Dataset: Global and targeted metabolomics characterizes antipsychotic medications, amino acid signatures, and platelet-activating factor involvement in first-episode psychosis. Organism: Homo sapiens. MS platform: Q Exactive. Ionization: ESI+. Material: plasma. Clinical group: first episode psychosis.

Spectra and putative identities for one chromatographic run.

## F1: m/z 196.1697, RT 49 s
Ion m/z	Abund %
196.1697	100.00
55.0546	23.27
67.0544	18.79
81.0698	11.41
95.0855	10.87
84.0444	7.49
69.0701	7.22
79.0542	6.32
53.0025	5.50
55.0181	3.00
Ion C12H22NO+, likely [M+H]+ of C12H21NO; structure open.
Assigned peaks: 53.0025 = C3HO+ | 55.0181 = C3H3O+ | 55.0546 = C4H7+ | 67.0544 = C5H7+ | 69.0701 = C5H9+ | 79.0542 = C6H7+ | 81.0698 = C6H9+ | 84.0444 = C4H6NO+ | 95.0855 = C7H11+ | 196.1697 = C12H22NO+ (precursor)
Possible structures for C12H21NO [M+H]+ (probability): 5-[(E)-oct-1-enyl]pyrrolidin-2-one, CCCCCCC=CC1CCC(=O)N1 0.16 | not listed 0.84

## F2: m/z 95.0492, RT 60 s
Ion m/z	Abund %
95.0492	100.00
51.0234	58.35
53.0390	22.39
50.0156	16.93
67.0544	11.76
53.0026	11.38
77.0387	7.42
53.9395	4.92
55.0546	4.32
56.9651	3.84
Composition C6H7O+; not identified further. Class: Phenols. Possibly formed in the source.
Assigned peaks: 50.0156 = C4H2+• | 51.0234 = C4H3+ (C2H4O lost) | 53.0026 = C3HO+ (C3H6 lost) | 53.0390 = C4H5+ (C2H2O lost) | 67.0544 = C5H7+ (CO lost) | 77.0387 = C6H5+ (H2O lost) | 95.0492 = C6H7O+ (precursor)

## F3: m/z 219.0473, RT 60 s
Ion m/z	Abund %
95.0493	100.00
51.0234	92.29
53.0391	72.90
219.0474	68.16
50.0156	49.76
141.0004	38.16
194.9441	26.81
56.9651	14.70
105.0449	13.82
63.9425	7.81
Best structure, with high confidence: Diphenylsulfone, O=S(=O)(c1ccccc1)c1ccccc1 (C12H10O2S, [M+H]+). Class: Benzene and substituted derivatives.
Assigned peaks: 50.0156 = C4H2+• | 51.0234 = C4H3+ | 53.0391 = C4H5+ | 95.0493 = C6H7O+ | 141.0004 = C6H5O2S+ (piece *S(=O)(=O)c1ccccc1) | 219.0474 = C12H11O2S+ (precursor)
Possible structures for C12H10O2S [M+H]+ (probability): Diphenylsulfone, O=S(=O)(c1ccccc1)c1ccccc1 0.93 | not listed 0.07

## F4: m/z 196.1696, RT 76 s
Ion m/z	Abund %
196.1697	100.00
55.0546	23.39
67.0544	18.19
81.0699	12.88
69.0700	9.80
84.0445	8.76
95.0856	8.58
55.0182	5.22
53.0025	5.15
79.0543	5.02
Ion C12H22NO+, likely [M+H]+ of C12H21NO; structure open.
Assigned peaks: 53.0025 = C3HO+ | 55.0182 = C3H3O+ | 55.0546 = C4H7+ | 67.0544 = C5H7+ | 69.0700 = C5H9+ | 79.0543 = C6H7+ | 81.0699 = C6H9+ | 84.0445 = C4H6NO+ | 95.0856 = C7H11+ | 196.1697 = C12H22NO+ (precursor)
Possible structures for C12H21NO [M+H]+ (probability): 5-[(E)-oct-1-enyl]pyrrolidin-2-one, CCCCCCC=CC1CCC(=O)N1 0.16 | not listed 0.84

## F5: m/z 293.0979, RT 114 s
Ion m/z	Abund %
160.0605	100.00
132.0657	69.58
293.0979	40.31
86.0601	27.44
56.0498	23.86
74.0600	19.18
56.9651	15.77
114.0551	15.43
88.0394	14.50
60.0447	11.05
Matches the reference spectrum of EDTA. Formula C10H16N2O8, ion [M+H]+, structure O=C(O)CN(CCN(CC(=O)O)CC(=O)O)CC(=O)O. Stereochemistry is not determined. Compound class: Organic acids and derivatives > Carboxylic acids and derivatives.
Assigned peaks: 56.0498 = C3H6N+ | 60.0447 = C2H6NO+ | 74.0600 = C3H8NO+ | 86.0601 = C4H8NO+ | 88.0394 = C3H6NO2+ | 114.0551 = C5H8NO2+ | 132.0657 = C5H10NO3+ | 160.0605 = C6H10NO4+ (piece *CCN(CC(=O)O)CC(=O)O) | 293.0979 = C10H17N2O8+ (precursor)

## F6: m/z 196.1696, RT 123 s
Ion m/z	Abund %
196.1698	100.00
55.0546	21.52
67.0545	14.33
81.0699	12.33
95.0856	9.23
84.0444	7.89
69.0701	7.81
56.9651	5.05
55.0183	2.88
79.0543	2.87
Ion C12H22NO+, likely [M+H]+ of C12H21NO; structure open.
Assigned peaks: 55.0183 = C3H3O+ | 55.0546 = C4H7+ | 67.0545 = C5H7+ | 69.0701 = C5H9+ | 79.0543 = C6H7+ | 81.0699 = C6H9+ | 84.0444 = C4H6NO+ | 95.0856 = C7H11+ | 196.1698 = C12H22NO+ (precursor)
Possible structures for C12H21NO [M+H]+ (probability): 5-[(E)-oct-1-enyl]pyrrolidin-2-one, CCCCCCC=CC1CCC(=O)N1 0.16 | not listed 0.84

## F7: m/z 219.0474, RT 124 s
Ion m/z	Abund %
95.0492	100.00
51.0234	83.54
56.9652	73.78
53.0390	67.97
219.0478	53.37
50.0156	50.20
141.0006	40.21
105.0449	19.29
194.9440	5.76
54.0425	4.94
Best structure, with high confidence: Diphenylsulfone, O=S(=O)(c1ccccc1)c1ccccc1 (C12H10O2S, [M+H]+). Class: Benzene and substituted derivatives.
Assigned peaks: 50.0156 = C4H2+• | 51.0234 = C4H3+ | 53.0390 = C4H5+ | 95.0492 = C6H7O+ | 141.0006 = C6H5O2S+ (piece *S(=O)(=O)c1ccccc1) | 219.0478 = C12H11O2S+ (precursor)
Possible structures for C12H10O2S [M+H]+ (probability): Diphenylsulfone, O=S(=O)(c1ccccc1)c1ccccc1 0.93 | not listed 0.07

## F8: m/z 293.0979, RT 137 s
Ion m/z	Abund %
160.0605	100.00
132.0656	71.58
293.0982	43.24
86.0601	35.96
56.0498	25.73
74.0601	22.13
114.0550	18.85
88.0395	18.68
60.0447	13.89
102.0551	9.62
[M+H]+ of EDTA (C10H16N2O8); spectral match. O=C(O)CN(CCN(CC(=O)O)CC(=O)O)CC(=O)O. Class: Carboxylic acids and derivatives.
Assigned peaks: 56.0498 = C3H6N+ | 60.0447 = C2H6NO+ | 74.0601 = C3H8NO+ | 86.0601 = C4H8NO+ | 88.0395 = C3H6NO2+ | 102.0551 = C4H8NO2+ | 114.0550 = C5H8NO2+ | 132.0656 = C5H10NO3+ | 160.0605 = C6H10NO4+ (piece *CCN(CC(=O)O)CC(=O)O) | 293.0982 = C10H17N2O8+ (precursor)

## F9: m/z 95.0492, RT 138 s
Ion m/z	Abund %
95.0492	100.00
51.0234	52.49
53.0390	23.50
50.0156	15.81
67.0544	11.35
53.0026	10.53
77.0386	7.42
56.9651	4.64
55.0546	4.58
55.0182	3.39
Composition C6H7O+; not identified further. Class: Phenols.
Assigned peaks: 50.0156 = C4H2+• | 51.0234 = C4H3+ (C2H4O lost) | 53.0026 = C3HO+ (C3H6 lost) | 53.0390 = C4H5+ (C2H2O lost) | 55.0182 = C3H3O+ (C3H4 lost) | 67.0544 = C5H7+ (CO lost) | 77.0386 = C6H5+ (H2O lost) | 95.0492 = C6H7O+ (precursor)

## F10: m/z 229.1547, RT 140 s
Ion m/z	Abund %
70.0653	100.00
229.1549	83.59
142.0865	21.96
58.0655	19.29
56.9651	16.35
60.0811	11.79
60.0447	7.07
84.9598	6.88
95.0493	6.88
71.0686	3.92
Composition C11H21N2O3+; not identified further. Class: Carboxylic acids and derivatives.
Assigned peaks: 58.0655 = C3H8N+ | 60.0447 = C2H6NO+ | 60.0811 = C3H10N+ | 70.0653 = C4H8N+ | 95.0493 = C6H7O+ | 142.0865 = C7H12NO2+ (C4H9NO lost) | 229.1549 = C11H21N2O3+ (precursor)
Possible structures for C11H20N2O3 [M]+ (probability): Tmap, CC(C(=O)N1CCCC1C(=O)[O-])[N+](C)(C)C 0.30 | not listed 0.70

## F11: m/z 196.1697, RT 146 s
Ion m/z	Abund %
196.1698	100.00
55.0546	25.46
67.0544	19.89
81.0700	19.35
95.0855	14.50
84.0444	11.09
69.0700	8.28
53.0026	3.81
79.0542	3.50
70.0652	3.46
Ion C12H22NO+, likely [M+H]+ of C12H21NO; structure open.
Assigned peaks: 53.0026 = C3HO+ | 55.0546 = C4H7+ | 67.0544 = C5H7+ | 69.0700 = C5H9+ | 70.0652 = C4H8N+ | 79.0542 = C6H7+ | 81.0700 = C6H9+ | 84.0444 = C4H6NO+ | 95.0855 = C7H11+ | 196.1698 = C12H22NO+ (precursor)
Possible structures for C12H21NO [M+H]+ (probability): 5-[(E)-oct-1-enyl]pyrrolidin-2-one, CCCCCCC=CC1CCC(=O)N1 0.16 | not listed 0.84

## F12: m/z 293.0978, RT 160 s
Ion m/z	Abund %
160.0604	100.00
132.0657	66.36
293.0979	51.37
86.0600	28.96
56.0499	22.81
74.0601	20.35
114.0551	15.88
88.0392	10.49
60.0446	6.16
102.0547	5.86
Neutral formula C10H16N2O8 ([M+H]+); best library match EDTA, SMILES O=C(O)CN(CCN(CC(=O)O)CC(=O)O)CC(=O)O. Compound class: Organic acids and derivatives / Carboxylic acids and derivatives.
Assigned peaks: 56.0499 = C3H6N+ | 60.0446 = C2H6NO+ | 74.0601 = C3H8NO+ | 86.0600 = C4H8NO+ | 88.0392 = C3H6NO2+ | 102.0547 = C4H8NO2+ | 114.0551 = C5H8NO2+ | 132.0657 = C5H10NO3+ | 160.0604 = C6H10NO4+ (piece *CCN(CC(=O)O)CC(=O)O) | 293.0979 = C10H17N2O8+ (precursor)

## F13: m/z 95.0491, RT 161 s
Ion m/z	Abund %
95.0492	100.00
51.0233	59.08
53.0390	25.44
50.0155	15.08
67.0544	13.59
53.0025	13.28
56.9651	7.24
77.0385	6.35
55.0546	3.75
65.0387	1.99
Composition C6H7O+; not identified further. Class: Phenols.
Assigned peaks: 50.0155 = C4H2+• | 51.0233 = C4H3+ (C2H4O lost) | 53.0025 = C3HO+ (C3H6 lost) | 53.0390 = C4H5+ (C2H2O lost) | 67.0544 = C5H7+ (CO lost) | 77.0385 = C6H5+ (H2O lost) | 95.0492 = C6H7O+ (precursor)

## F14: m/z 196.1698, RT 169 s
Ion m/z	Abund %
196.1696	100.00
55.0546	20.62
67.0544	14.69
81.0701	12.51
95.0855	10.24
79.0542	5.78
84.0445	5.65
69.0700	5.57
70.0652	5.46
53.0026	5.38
Ion C12H22NO+, likely [M+H]+ of C12H21NO; structure open.
Assigned peaks: 53.0026 = C3HO+ | 55.0546 = C4H7+ | 67.0544 = C5H7+ | 69.0700 = C5H9+ | 70.0652 = C4H8N+ | 79.0542 = C6H7+ | 81.0701 = C6H9+ | 84.0445 = C4H6NO+ | 95.0855 = C7H11+ | 196.1696 = C12H22NO+ (precursor)
Possible structures for C12H21NO [M+H]+ (probability): 5-[(E)-oct-1-enyl]pyrrolidin-2-one, CCCCCCC=CC1CCC(=O)N1 0.16 | not listed 0.84

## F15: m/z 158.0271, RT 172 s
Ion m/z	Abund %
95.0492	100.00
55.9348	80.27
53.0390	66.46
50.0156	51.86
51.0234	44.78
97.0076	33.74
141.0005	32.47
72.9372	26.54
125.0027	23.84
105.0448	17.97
Composition C6H8NO2S+; not identified further. Class: Benzene and substituted derivatives.
Assigned peaks: 50.0156 = C4H2+• | 51.0234 = C4H3+ | 53.0390 = C4H5+ | 95.0492 = C6H7O+ (HNOS lost) | 141.0005 = C6H5O2S+ (NH3 lost)

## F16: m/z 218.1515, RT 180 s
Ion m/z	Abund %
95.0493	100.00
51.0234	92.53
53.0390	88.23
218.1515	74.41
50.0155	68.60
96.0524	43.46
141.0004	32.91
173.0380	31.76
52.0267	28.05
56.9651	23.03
Composition C12H21NNaO+; not identified further. Another ion of the same compound would help confirm this.
Assigned peaks: 50.0155 = C4H2+• | 51.0234 = C4H3+ | 53.0390 = C4H5+ | 95.0493 = C6H7O+ | 218.1515 = C12H21NNaO+ (precursor)

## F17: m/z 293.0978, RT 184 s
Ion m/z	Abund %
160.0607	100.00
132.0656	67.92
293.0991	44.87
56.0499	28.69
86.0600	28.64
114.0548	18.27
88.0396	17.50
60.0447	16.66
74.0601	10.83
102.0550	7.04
[M+H]+, C10H16N2O8, C(=O)(O)CN(CCN(CC(=O)O)CC(=O)O)CC(=O)O, EDTA [level 2] No standard was run, so an isomer is possible. Class: Organic acids and derivatives / Carboxylic acids and derivatives.
Assigned peaks: 56.0499 = C3H6N+ | 60.0447 = C2H6NO+ | 74.0601 = C3H8NO+ | 86.0600 = C4H8NO+ | 88.0396 = C3H6NO2+ | 102.0550 = C4H8NO2+ | 114.0548 = C5H8NO2+ | 132.0656 = C5H10NO3+ | 160.0607 = C6H10NO4+ (piece *CCN(CC(=O)O)CC(=O)O) | 293.0991 = C10H17N2O8+ (precursor)

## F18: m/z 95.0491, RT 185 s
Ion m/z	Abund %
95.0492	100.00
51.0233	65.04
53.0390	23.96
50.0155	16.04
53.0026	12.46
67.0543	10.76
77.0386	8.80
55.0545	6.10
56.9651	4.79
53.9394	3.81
Composition C6H7O+; not identified further. Class: Phenols.
Assigned peaks: 50.0155 = C4H2+• | 51.0233 = C4H3+ (C2H4O lost) | 53.0026 = C3HO+ (C3H6 lost) | 53.0390 = C4H5+ (C2H2O lost) | 67.0543 = C5H7+ (CO lost) | 77.0386 = C6H5+ (H2O lost) | 95.0492 = C6H7O+ (precursor)

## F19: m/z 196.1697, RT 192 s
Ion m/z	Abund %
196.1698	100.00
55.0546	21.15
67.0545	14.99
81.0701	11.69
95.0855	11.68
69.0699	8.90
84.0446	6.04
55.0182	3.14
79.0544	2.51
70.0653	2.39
Ion C12H22NO+, likely [M+H]+ of C12H21NO; structure open.
Assigned peaks: 55.0182 = C3H3O+ | 55.0546 = C4H7+ | 67.0545 = C5H7+ | 69.0699 = C5H9+ | 70.0653 = C4H8N+ | 79.0544 = C6H7+ | 81.0701 = C6H9+ | 84.0446 = C4H6NO+ | 95.0855 = C7H11+ | 196.1698 = C12H22NO+ (precursor)
Possible structures for C12H21NO [M+H]+ (probability): 5-[(E)-oct-1-enyl]pyrrolidin-2-one, CCCCCCC=CC1CCC(=O)N1 0.16 | not listed 0.84

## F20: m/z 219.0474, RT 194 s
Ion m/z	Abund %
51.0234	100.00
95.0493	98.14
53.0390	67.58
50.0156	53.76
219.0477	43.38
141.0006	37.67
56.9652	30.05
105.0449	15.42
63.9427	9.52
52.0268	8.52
Best structure, with high confidence: Diphenylsulfone, O=S(=O)(c1ccccc1)c1ccccc1 (C12H10O2S, [M+H]+). Class: Benzene and substituted derivatives.
Assigned peaks: 50.0156 = C4H2+• | 51.0234 = C4H3+ | 53.0390 = C4H5+ | 95.0493 = C6H7O+ | 141.0006 = C6H5O2S+ (piece *S(=O)(=O)c1ccccc1) | 219.0477 = C12H11O2S+ (precursor)
Possible structures for C12H10O2S [M+H]+ (probability): Diphenylsulfone, O=S(=O)(c1ccccc1)c1ccccc1 0.93 | not listed 0.07
